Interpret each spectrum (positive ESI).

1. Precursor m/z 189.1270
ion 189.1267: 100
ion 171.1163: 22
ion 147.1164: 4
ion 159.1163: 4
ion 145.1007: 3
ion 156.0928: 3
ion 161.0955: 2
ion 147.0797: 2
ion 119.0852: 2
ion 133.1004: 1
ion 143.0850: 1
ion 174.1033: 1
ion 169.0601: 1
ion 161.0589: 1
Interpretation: Ion formula C13H17O+; adduct and structure open. RT = 6.8 min.
Fragment ions: m/z 119.0852 C9H11+; m/z 133.1004 C10H13+; m/z 143.0850 C11H11+; m/z 145.1007 C11H13+; m/z 147.0797 C10H11O+; m/z 147.1164 C11H15+; m/z 156.0928 C12H12+•; m/z 159.1163 C12H15+; m/z 161.0955 C11H13O+; m/z 171.1163 C13H15+; m/z 189.1267 C13H17O+ precursor

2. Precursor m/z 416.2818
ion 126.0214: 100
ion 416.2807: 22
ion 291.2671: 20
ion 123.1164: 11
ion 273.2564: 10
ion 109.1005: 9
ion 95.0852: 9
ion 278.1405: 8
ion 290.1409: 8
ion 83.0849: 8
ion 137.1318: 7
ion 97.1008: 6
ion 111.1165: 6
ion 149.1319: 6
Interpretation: C22H41NO4S, [M+H]+: FA 20:2 amide of taurine or an isomer (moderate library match). (N-acyl amide). RT = 7.2 min.
Fragment ions: m/z 83.0849 C6H11+; m/z 95.0852 C7H11+; m/z 97.1008 C7H13+; m/z 109.1005 C8H13+; m/z 123.1164 C9H15+; m/z 126.0214 C2H8NO3S+; m/z 137.1318 C10H17+; m/z 149.1319 C11H17+; m/z 273.2564 C20H33+; m/z 291.2671 C20H35O+; m/z 416.2807 C22H42NO4S+ precursor

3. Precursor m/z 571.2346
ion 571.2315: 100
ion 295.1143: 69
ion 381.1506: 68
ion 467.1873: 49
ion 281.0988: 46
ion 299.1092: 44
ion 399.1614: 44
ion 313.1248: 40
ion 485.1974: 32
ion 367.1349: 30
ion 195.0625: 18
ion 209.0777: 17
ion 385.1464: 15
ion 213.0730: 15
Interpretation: Likely formula C25H40O13 ([M+Na]+, ion C25H40NaO13+). Class: Carboxylic acids and derivatives. RT = 7.5 min.
Fragment ions: m/z 195.0625 C8H12NaO4+; m/z 209.0777 C9H14NaO4+; m/z 213.0730 C8H14NaO5+; m/z 281.0988 C12H18NaO6+; m/z 295.1143 C13H20NaO6+; m/z 299.1092 C12H20NaO7+; m/z 313.1248 C13H22NaO7+; m/z 367.1349 C16H24NaO8+; m/z 381.1506 C17H26NaO8+; m/z 385.1464 C16H26NaO9+; m/z 399.1614 C17H28NaO9+; m/z 467.1873 C21H32NaO10+; m/z 485.1974 C21H34NaO11+; m/z 571.2315 C25H40NaO13+ precursor
Candidates for C25H40O13 [M+Na]+, with the chance of each: COC(=O)CC(C)OC(=O)CC(C)OC(=O)CC(C)OC(=O)CC(C)OC(=O)CC(C)OC(=O)CC(C)O (in silico) (0.08); CCC(O)C(=O)OC(CC)C(=O)OC(CC)C(=O)OC(CC)C(=O)OC(CC)C(=O)OC(CC)C(=O)OC (0.05); other (0.87)

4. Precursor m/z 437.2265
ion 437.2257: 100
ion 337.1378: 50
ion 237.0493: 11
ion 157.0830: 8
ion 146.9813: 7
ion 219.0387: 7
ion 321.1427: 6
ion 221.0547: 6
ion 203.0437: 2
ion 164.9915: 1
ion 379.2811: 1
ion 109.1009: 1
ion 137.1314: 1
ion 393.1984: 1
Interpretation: Likely formula C18H39O8P ([M+Na]+, ion C18H39NaO8P+). RT = 8.1 min.
Fragment ions: m/z 146.9813 C2H5NaO4P+; m/z 157.0830 C6H14NaO3+; m/z 203.0437 C6H13NaO4P+; m/z 219.0387 C6H13NaO5P+; m/z 221.0547 C6H15NaO5P+; m/z 237.0493 C6H15NaO6P+; m/z 321.1427 C12H27NaO6P+; m/z 337.1378 C12H27NaO7P+; m/z 437.2257 C18H39NaO8P+ precursor
Candidates for C18H39O8P [M+Na]+, with the chance of each: bis(2-butoxyethyl) 2-(4-hydroxybutoxy)ethyl phosphate, CCCCOCCOP(=O)(OCCOCCCC)OCCOCCCCO (0.36); bis(2-butoxyethyl) 2-(3-hydroxybutoxy)ethyl phosphate, CCCCOCCOP(=O)(OCCOCCCC)OCCOCCC(C)O (0.25); bis(2-butoxyethyl) 2-(2-hydroxybutoxy)ethyl phosphate, CCCCOCCOP(=O)(OCCOCCCC)OCCOCC(O)CC (in silico) (0.04); other (0.35)

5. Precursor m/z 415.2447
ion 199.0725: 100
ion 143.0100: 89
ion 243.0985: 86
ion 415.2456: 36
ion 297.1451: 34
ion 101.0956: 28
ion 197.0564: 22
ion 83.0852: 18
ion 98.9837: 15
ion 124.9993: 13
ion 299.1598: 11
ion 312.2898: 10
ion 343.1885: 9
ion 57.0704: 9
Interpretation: C18H39O8P, [M+H]+, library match (level 2). SMILES CCCCOCCOP(=O)(OCCOCCCC)OCCOCCC(C)O. RT = 8.1 min.
Fragment ions: m/z 57.0704 C4H9+ from *CCCC; m/z 83.0852 C6H11+; m/z 98.9837 H4O4P+; m/z 101.0956 C6H13O+ from *CCOCCCC; m/z 124.9993 C2H6O4P+; m/z 143.0100 C2H8O5P+; m/z 197.0564 C6H14O5P+; m/z 199.0725 C6H16O5P+; m/z 243.0985 C8H20O6P+; m/z 297.1451 C12H26O6P+; m/z 299.1598 C12H28O6P+; m/z 415.2456 C18H40O8P+ precursor

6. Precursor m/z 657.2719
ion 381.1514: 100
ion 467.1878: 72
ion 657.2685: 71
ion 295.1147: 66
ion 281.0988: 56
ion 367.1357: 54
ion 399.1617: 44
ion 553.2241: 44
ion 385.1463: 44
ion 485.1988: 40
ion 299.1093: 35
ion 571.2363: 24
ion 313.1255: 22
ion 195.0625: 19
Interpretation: Likely formula C29H46O15 ([M+Na]+, ion C29H46NaO15+). RT = 8.1 min.
Fragment ions: m/z 195.0625 C8H12NaO4+; m/z 281.0988 C12H18NaO6+; m/z 295.1147 C13H20NaO6+; m/z 299.1093 C12H20NaO7+; m/z 313.1255 C13H22NaO7+; m/z 367.1357 C16H24NaO8+; m/z 381.1514 C17H26NaO8+; m/z 385.1463 C16H26NaO9+; m/z 399.1617 C17H28NaO9+; m/z 467.1878 C21H32NaO10+; m/z 553.2241 C25H38NaO12+; m/z 571.2363 C27H39O13+; m/z 657.2685 C29H46NaO15+ precursor
Candidates for C29H46O15 [M+Na]+, with the chance of each: COC(=O)CC(C)OC(=O)CC(C)OC(=O)CC(C)OC(=O)CC(C)OC(=O)CC(C)OC(=O)CC(C)OC(=O)CC(C)O (in silico) (0.18); other (0.82)

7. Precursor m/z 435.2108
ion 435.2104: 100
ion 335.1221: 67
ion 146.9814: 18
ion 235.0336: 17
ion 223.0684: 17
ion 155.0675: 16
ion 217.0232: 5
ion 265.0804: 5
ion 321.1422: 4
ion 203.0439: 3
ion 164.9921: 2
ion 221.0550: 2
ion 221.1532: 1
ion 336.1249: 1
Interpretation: Level 3: related to the [M+Na]+ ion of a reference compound, CCCCOCCOP(=O)(OCCOCCCC)OCCOCCC(C)O, with -H2 (-2.0157 Da). Ion C18H37NaO8P+, neutral C18H37O8P. Reads as two fewer hydrogens (one more ring or double bond). The formula is firmer than the structure. RT = 8.3 min.
Fragment ions: m/z 146.9814 C2H5NaO4P+; m/z 155.0675 C6H12NaO3+; m/z 164.9921 C2H7NaO5P+; m/z 203.0439 C6H13NaO4P+; m/z 217.0232 C6H11NaO5P+; m/z 221.0550 C6H15NaO5P+; m/z 235.0336 C6H13NaO6P+; m/z 321.1422 C12H27NaO6P+; m/z 335.1221 C12H25NaO7P+; m/z 435.2104 C18H37NaO8P+ precursor

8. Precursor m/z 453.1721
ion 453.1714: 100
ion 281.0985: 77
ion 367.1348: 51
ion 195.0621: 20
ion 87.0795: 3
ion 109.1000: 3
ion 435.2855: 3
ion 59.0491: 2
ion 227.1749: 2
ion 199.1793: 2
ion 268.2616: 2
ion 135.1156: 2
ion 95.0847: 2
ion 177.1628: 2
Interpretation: Likely formula C20H30O10 ([M+Na]+, ion C20H30NaO10+). RT = 8.5 min.
Fragment ions: m/z 195.0621 C8H12NaO4+; m/z 281.0985 C12H18NaO6+; m/z 367.1348 C16H24NaO8+; m/z 453.1714 C20H30NaO10+ precursor
Candidates for C20H30O10 [M+Na]+, with the chance of each: CC1CC(=O)OC(C)CC(=O)OC(C)CC(=O)OC(C)CC(=O)OC(C)CC(=O)O1 (0.51); CCC1OC(=O)C(CC)OC(=O)C(CC)OC(=O)C(CC)OC(=O)C(CC)OC1=O (0.04); other (0.45)

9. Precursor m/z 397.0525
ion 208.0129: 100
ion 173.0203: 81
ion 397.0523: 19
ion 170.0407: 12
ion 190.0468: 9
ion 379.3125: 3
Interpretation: C16H11ClF6N2O, seen as [M+H]+; assigned to Fluopyram, O=C(NCCc1ncc(C(F)(F)F)cc1Cl)c1ccccc1C(F)(F)F. RT = 8.6 min.
Fragment ions: m/z 170.0407 C8H6F2NO+; m/z 173.0203 C8H4F3O+ from *C(=O)c1ccccc1C(F)(F)F; m/z 190.0468 C8H7F3NO+ from *NC(=O)c1ccccc1C(F)(F)F; m/z 208.0129 C8H6ClF3N+ from *CCc1ncc(C(F)(F)F)cc1Cl; m/z 397.0523 C16H12ClF6N2O+ precursor
Candidates for C16H11ClF6N2O [M+H]+, with the chance of each: Fluopyram, O=C(NCCc1ncc(C(F)(F)F)cc1Cl)c1ccccc1C(F)(F)F (0.94); other (0.06)

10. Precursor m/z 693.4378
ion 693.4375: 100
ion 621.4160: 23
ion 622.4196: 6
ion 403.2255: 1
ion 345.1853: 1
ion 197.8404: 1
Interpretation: Likely formula C33H66O13 ([M+Na]+, ion C33H66NaO13+). This ion alone may not settle the call. RT = 8.7 min.
Fragment ions: m/z 621.4160 C30H62NaO11+; m/z 693.4375 C33H66NaO13+ precursor

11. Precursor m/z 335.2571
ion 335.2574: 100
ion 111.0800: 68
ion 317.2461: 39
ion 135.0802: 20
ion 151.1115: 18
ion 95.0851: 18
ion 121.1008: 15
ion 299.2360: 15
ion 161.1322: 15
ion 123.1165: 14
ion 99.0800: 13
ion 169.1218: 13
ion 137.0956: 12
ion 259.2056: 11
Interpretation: Likely formula C21H34O3 ([M+H]+, ion C21H35O3+). RT = 9.1 min.
Fragment ions: m/z 95.0851 C7H11+; m/z 99.0800 C6H11O+; m/z 111.0800 C7H11O+; m/z 121.1008 C9H13+; m/z 123.1165 C9H15+; m/z 135.0802 C9H11O+; m/z 137.0956 C9H13O+; m/z 151.1115 C10H15O+; m/z 161.1322 C12H17+; m/z 169.1218 C10H17O2+; m/z 259.2056 C18H27O+; m/z 299.2360 C21H31O+; m/z 317.2461 C21H33O2+; m/z 335.2574 C21H35O3+ precursor

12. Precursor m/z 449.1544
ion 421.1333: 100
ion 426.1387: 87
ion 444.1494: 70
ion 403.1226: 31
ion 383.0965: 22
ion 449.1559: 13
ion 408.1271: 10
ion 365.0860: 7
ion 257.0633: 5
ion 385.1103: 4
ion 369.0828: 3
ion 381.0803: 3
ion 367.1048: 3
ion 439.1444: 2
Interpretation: Not annotated. RT = 9.3 min

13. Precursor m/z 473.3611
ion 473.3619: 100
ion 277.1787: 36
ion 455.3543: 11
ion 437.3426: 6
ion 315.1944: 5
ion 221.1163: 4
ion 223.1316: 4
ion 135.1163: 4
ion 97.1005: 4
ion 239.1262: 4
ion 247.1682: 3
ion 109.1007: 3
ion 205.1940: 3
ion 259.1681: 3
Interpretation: Ion formula C30H49O4+; adduct and structure open. RT = 9.3 min.
Fragment ions: m/z 97.1005 C7H13+; m/z 109.1007 C8H13+; m/z 135.1163 C10H15+; m/z 205.1940 C15H25+; m/z 221.1163 C13H17O3+; m/z 223.1316 C13H19O3+; m/z 239.1262 C13H19O4+; m/z 247.1682 C16H23O2+; m/z 259.1681 C17H23O2+; m/z 277.1787 C17H25O3+; m/z 315.1944 C20H27O3+; m/z 473.3619 C30H49O4+ precursor

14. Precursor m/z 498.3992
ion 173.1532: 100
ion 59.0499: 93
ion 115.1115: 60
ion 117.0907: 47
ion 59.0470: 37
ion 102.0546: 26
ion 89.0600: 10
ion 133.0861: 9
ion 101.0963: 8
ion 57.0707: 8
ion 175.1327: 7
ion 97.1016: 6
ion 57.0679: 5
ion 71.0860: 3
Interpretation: Ion formula C25H56NO8+; adduct and structure open. Class: Organooxygen compounds. RT = 9.5 min.
Fragment ions: m/z 89.0600 C4H9O2+; m/z 97.1016 C7H13+; m/z 101.0963 C6H13O+; m/z 115.1115 C7H15O+; m/z 117.0907 C6H13O2+; m/z 133.0861 C6H13O3+; m/z 173.1532 C10H21O2+; m/z 175.1327 C9H19O3+

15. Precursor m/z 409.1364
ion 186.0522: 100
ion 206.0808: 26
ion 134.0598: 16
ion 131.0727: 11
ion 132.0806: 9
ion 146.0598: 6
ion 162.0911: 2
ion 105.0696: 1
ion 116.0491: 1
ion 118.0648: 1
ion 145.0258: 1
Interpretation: [M+H]+ of Trifloxystrobin (C20H19F3N2O4); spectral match. CON=C(C(=O)OC)c1ccccc1CON=C(C)c1cccc(C(F)(F)F)c1. Belongs to Benzenoids > Benzene and substituted derivatives. RT = 9.6 min.
Fragment ions: m/z 105.0696 C8H9+; m/z 116.0491 C8H6N+; m/z 186.0522 C9H7F3N+ from *N=C(C)c1cccc(C(F)(F)F)c1

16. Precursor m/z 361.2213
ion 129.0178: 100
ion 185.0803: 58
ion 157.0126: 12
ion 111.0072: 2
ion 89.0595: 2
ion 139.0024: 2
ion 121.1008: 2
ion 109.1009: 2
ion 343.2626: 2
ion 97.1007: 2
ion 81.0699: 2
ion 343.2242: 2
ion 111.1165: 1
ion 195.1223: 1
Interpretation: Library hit: Tributyl citrate; C18H32O7; [M+H]+; CCCCOC(=O)CC(O)(CC(=O)OCCCC)C(=O)OCCCC. Belongs to Organic acids and derivatives > Carboxylic acids and derivatives. RT = 9.7 min.
Fragment ions: m/z 111.0072 C5H3O3+; m/z 129.0178 C5H5O4+; m/z 157.0126 C6H5O5+; m/z 185.0803 C9H13O4+

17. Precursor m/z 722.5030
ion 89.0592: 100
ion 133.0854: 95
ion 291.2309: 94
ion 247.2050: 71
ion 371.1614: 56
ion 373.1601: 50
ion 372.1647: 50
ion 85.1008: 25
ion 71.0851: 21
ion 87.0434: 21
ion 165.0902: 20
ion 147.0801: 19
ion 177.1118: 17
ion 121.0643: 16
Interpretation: Ion formula C37H72NO12+; adduct and structure open. Class: Phenol ethers. RT = 9.8 min.
Fragment ions: m/z 71.0851 C5H11+; m/z 85.1008 C6H13+; m/z 87.0434 C4H7O2+; m/z 89.0592 C4H9O2+; m/z 121.0643 C8H9O+; m/z 133.0854 C6H13O3+; m/z 147.0801 C10H11O+; m/z 165.0902 C10H13O2+; m/z 177.1118 C8H17O4+; m/z 247.2050 C17H27O+; m/z 291.2309 C19H31O2+; m/z 372.1647 C17H26NO8+

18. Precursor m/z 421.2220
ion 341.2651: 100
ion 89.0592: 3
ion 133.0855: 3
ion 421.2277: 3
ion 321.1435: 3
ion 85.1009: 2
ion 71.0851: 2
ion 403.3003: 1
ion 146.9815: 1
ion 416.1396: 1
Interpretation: Likely formula C18H38O7S ([M+Na]+, ion C18H38NaO7S+). RT = 10.0 min.
Fragment ions: m/z 341.2651 C18H38NaO4+
Candidates for C18H38O7S [M+Na]+, with the chance of each: 2-[2-(2-dodecoxyethoxy)ethoxy]ethyl hydrogen sulfate, CCCCCCCCCCCCOCCOCCOCCOS(=O)(=O)O (0.28); other (0.72)

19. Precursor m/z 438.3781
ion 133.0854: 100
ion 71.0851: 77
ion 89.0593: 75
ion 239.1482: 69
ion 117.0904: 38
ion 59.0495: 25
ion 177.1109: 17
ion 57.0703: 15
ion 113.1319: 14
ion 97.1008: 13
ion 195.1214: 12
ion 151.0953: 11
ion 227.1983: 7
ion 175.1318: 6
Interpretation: Likely formula C23H48O6 ([M+NH4]+, ion C23H52NO6+). Class: Organooxygen compounds. RT = 10.4 min.
Fragment ions: m/z 57.0703 C4H9+; m/z 59.0495 C3H7O+; m/z 71.0851 C5H11+; m/z 97.1008 C7H13+; m/z 113.1319 C8H17+; m/z 117.0904 C6H13O2+; m/z 151.0953 C6H15O4+; m/z 175.1318 C9H19O3+; m/z 195.1214 C8H19O5+; m/z 239.1482 C10H23O6+
Candidates for C23H48O6 [M+NH4]+, with the chance of each: 2-[2-[2-[2-(2-tridecoxyethoxy)ethoxy]ethoxy]ethoxy]ethanol, CCCCCCCCCCCCCOCCOCCOCCOCCOCCO (0.30); other (0.70)

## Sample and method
Source given for the study: environmental samples
Acquired on: LTQ Orbitrap Elite
Run details: material: sea spray aerosol on filter
Project: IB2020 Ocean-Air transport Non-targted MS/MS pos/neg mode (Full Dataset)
